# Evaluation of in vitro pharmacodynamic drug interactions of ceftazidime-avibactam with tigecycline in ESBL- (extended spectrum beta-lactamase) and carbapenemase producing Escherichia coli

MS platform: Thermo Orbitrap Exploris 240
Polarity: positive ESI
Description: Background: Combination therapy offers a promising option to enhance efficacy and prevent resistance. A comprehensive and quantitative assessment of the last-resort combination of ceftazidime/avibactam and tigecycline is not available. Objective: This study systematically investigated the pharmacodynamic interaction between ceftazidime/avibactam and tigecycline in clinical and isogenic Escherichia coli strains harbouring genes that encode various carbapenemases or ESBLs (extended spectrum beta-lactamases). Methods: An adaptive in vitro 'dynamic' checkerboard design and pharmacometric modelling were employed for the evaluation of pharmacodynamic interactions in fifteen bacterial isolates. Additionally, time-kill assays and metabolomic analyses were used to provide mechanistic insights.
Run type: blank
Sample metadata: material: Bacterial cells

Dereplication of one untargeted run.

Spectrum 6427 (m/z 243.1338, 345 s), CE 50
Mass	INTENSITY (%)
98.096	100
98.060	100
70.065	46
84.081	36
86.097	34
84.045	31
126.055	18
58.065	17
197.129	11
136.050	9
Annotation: Composition C11H19N2O4+; not identified further.
Fragment ions: 197.129 C10H17N2O2+ loss of CH2O2; 126.055 C6H8NO2+ loss of C5H11NO2; 98.096 C6H12N+ loss of C5H7NO4; 98.060 C5H8NO+ loss of C6H11NO3; 86.097 C5H12N+ loss of C6H7NO4; 84.081 C5H10N+ loss of C6H9NO4; 84.045 C4H6NO+ loss of C7H13NO3; 70.065 C4H8N+ loss of C7H11NO4; 58.065 C3H8N+ loss of C8H11NO4

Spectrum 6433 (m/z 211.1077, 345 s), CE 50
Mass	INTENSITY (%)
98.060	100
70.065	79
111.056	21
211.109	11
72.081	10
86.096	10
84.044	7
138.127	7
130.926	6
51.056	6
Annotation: Composition C10H15N2O3+; not identified further.
Candidates for C10H14N2O3 [M+H]+, with the chance of each: Cyclic-Pro-hyp, O=C1C2CC(O)CN2C(=O)C2CCCN12 (0.10); other (0.90)
Fragment ions: 211.109 precursor; 111.056 C5H7N2O+ loss of C5H8O2; 98.060 C5H8NO+ loss of C5H7NO2; 86.096 C5H12N+ loss of C5H3NO3; 84.044 C4H6NO+ loss of C6H9NO2; 72.081 C4H10N+ loss of C6H5NO3; 70.065 C4H8N+ loss of C6H7NO3

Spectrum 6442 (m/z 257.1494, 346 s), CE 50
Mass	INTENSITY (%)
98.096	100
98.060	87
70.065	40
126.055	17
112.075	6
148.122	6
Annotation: Ion C12H21N2O4+, likely [M+H]+ of C12H20N2O4; structure open. Class: Carboxylic acids and derivatives.
Candidates for C12H20N2O4 [M+H]+, with the chance of each: CCC(C)C(NC(=O)CN1CCCC1=O)C(=O)O (0.10); CC(C)CC(NC(=O)C1CCCN1C=O)C(=O)O (in silico) (0.06); CCC(C)C(NC(=O)C1CCCN1C=O)C(=O)O (in silico) (0.05); CC(C)CC(NC(=O)CN1CCCC1=O)C(=O)O (0.03); other (0.76)
Fragment ions: 126.055 C6H8NO2+ loss of C6H13NO2; 112.075 C6H10NO+ loss of C6H11NO3; 98.096 C6H12N+ loss of C6H9NO4; 98.060 C5H8NO+ loss of C7H13NO3; 70.065 C4H8N+ loss of C8H13NO4

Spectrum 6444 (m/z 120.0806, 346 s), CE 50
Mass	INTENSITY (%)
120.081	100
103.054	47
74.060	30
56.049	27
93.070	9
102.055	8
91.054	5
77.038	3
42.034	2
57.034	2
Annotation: Composition C8H10N+; not identified further. May be an in-source fragment.
Fragment ions: 120.081 precursor; 103.054 C8H7+ loss of NH3; 93.070 C7H9+ loss of HCN; 91.054 C7H7+ loss of CH3N; 77.038 C6H5+ loss of C2H5N; 56.049 C3H6N+ loss of C5H4

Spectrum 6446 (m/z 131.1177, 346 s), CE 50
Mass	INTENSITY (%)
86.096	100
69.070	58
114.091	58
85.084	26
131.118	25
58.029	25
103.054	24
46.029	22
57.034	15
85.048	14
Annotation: Ion C6H15N2O+, likely [M+H]+ of C6H14N2O; structure open. Class: Carboxylic acids and derivatives.
Candidates for C6H14N2O [M+H]+, with the chance of each: N-(5-aminopentyl)formamide, NCCCCCNC=O (0.45); other (0.55)
Fragment ions: 131.118 precursor; 114.091 C6H12NO+ loss of NH3; 86.096 C5H12N+ loss of CH3NO; 69.070 C5H9+ loss of CH6N2O; 58.029 C2H4NO+ loss of C4H11N; 57.034 C3H5O+ loss of C3H10N2; 46.029 CH4NO+ loss of C5H11N

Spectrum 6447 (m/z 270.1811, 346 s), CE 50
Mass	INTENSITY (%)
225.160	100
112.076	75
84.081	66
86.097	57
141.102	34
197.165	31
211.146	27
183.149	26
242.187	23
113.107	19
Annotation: Composition C13H24N3O3+; not identified further. Class: Carboxylic acids and derivatives.
Fragment ions: 242.187 C12H24N3O2+ loss of CO; 225.160 C12H21N2O2+ loss of CH3NO; 197.165 C11H21N2O+ loss of C2H3NO2; 183.149 C10H19N2O+ loss of C3H5NO2; 141.102 C7H13N2O+ loss of C6H11NO2; 113.107 C6H13N2+ loss of C7H11NO3; 112.076 C6H10NO+ loss of C7H14N2O2; 86.097 C5H12N+ loss of C8H12N2O3; 84.081 C5H10N+ loss of C8H14N2O3

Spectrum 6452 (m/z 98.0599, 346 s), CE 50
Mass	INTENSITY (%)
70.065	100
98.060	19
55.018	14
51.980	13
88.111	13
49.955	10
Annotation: Composition C5H8NO+; not identified further.
Candidates for C5H9NO2 [M+H-H2O]+, with the chance of each: Proline, O=C(O)C1CCCN1 (0.22); other (0.78)
Fragment ions: 98.060 precursor; 70.065 C4H8N+ loss of CO; 55.018 C3H3O+ loss of C2H5N

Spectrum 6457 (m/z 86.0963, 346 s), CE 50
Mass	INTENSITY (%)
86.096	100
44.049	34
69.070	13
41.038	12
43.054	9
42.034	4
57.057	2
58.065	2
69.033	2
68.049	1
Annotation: Composition C5H12N+; not identified further. May be an in-source fragment.
Fragment ions: 86.096 precursor; 69.070 C5H9+ loss of NH3; 58.065 C3H8N+ loss of C2H4; 44.049 C2H6N+ loss of C3H6; 43.054 C3H7+ loss of C2H5N; 42.034 C2H4N+ loss of C3H8; 41.038 C3H5+ loss of C2H7N

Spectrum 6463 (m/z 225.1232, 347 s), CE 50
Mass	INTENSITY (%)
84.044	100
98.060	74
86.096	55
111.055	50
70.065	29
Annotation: Composition C11H17N2O3+; not identified further.
Candidates, with the chance of each: CC(C)CC1NC(=O)C2CC(=O)CN2C1=O as [M+H]+ (in silico) (0.04); CC(C)CC1NC(=O)C(CCC(=O)O)NC1=O as [M+H-H2O]+ (0.03); Pyroglutamylleucine, CC(C)CC(NC(=O)C1CCC(=O)N1)C(=O)O as [M+H-H2O]+ (0.03); other (0.90)
Fragment ions: 111.055 C5H7N2O+ loss of C6H10O2; 98.060 C5H8NO+ loss of C6H9NO2; 86.096 C5H12N+ loss of C6H5NO3; 84.044 C4H6NO+ loss of C7H11NO2; 70.065 C4H8N+ loss of C7H9NO3

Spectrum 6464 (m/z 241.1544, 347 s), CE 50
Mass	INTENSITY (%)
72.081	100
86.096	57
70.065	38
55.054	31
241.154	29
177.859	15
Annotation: Composition C12H21N2O3+; not identified further.
Fragment ions: 241.154 precursor; 86.096 C5H12N+ loss of C7H9NO3; 72.081 C4H10N+ loss of C8H11NO3; 70.065 C4H8N+ loss of C8H13NO3; 55.054 C4H7+ loss of C8H14N2O3

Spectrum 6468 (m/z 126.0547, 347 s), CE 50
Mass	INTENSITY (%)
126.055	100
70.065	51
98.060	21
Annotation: Composition C6H8NO2+; not identified further.
Fragment ions: 126.055 precursor; 98.060 C5H8NO+ loss of CO; 70.065 C4H8N+ loss of C2O2

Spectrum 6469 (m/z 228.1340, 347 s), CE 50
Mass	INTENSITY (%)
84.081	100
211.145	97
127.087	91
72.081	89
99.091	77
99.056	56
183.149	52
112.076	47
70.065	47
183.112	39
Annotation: Composition C10H18N3O3+; not identified further. Another ion of the same compound would help confirm this.
Fragment ions: 183.112 C9H15N2O2+ loss of CH3NO; 127.087 C6H11N2O+ loss of C4H7NO2; 112.076 C6H10NO+ loss of C4H8N2O2; 99.091 C5H11N2+ loss of C5H7NO3; 99.056 C4H7N2O+ loss of C6H11NO2; 84.081 C5H10N+ loss of C5H8N2O3; 72.081 C4H10N+ loss of C6H8N2O3; 70.065 C4H8N+ loss of C6H10N2O3
